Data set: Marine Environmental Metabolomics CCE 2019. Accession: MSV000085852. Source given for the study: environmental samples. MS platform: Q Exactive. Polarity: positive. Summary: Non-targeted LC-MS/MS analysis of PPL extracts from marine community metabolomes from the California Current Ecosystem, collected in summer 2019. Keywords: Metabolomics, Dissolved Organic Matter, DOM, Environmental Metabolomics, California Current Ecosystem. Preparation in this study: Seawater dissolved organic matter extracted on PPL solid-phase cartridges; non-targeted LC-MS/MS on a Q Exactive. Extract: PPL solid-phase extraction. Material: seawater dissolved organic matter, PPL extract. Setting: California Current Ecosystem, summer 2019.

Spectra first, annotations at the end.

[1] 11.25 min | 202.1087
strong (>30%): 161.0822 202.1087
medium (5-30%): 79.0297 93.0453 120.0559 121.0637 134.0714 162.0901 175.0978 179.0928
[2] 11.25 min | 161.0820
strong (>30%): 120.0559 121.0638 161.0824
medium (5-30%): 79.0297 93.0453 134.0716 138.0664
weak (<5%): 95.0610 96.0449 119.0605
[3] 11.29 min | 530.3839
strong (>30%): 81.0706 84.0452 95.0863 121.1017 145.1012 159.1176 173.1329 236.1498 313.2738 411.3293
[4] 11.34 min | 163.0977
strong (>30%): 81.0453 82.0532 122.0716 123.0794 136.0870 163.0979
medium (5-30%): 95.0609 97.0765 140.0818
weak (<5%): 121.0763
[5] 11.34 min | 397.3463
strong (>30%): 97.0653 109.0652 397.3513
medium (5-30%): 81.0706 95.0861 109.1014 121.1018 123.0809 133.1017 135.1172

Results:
1 (202.1087): Ion formula C10H12N5+; adduct and structure open. Estimated probability 0.99.
Peak formulas, by exact mass: 79.0297 = C4H3N2+; 93.0453 = C5H5N2+; 120.0559 = C6H6N3+ (loss of C4H6N2); 134.0714 = C7H8N3+ (loss of C3H4N2); 161.0822 = C8H9N4+ (loss of C2H3N); 175.0978 = C9H11N4+ (loss of HCN); 202.1087 = precursor
2 (161.0820): Ion formula C8H9N4+; adduct and structure open. Estimated probability 1.00.
Peak formulas, by exact mass: 79.0297 = C4H3N2+ (loss of C4H6N2); 93.0453 = C5H5N2+ (loss of C3H4N2); 95.0610 = C5H7N2+ (loss of C3H2N2); 119.0605 = C7H7N2+ (loss of CH2N2); 120.0559 = C6H6N3+ (loss of C2H3N); 121.0638 = C6H7N3+•; 134.0716 = C7H8N3+ (loss of HCN); 161.0824 = precursor
3 (530.3839): Ion formula C32H52NO5+; adduct and structure open.
Ranked candidates for C32H51NO5 [M+H]+: CC(C)CCCC(C)C1CCC2C3CC=C4CC(O)CC5(OC(=O)CCC(N)C(=O)O5)C4(C)C3CCC12C, p=0.17; none of these, p=0.83
Peak formulas, by exact mass: 81.0706 = C6H9+; 84.0452 = C4H6NO+; 95.0863 = C7H11+; 159.1176 = C12H15+; 173.1329 = C13H17+; 236.1498 = C10H22NO5+; 313.2738 = C19H37O3+
4 (163.0977): Ion formula C8H11N4+; adduct and structure open.
Peak formulas, by exact mass: 81.0453 = C4H5N2+ (loss of C4H6N2); 95.0609 = C5H7N2+ (loss of C3H4N2); 97.0765 = C5H9N2+ (loss of C3H2N2); 121.0763 = C7H9N2+ (loss of CH2N2); 122.0716 = C6H8N3+ (loss of C2H3N); 123.0794 = C6H9N3+•; 136.0870 = C7H10N3+ (loss of HCN); 163.0979 = precursor
5 (397.3463): Unknown.
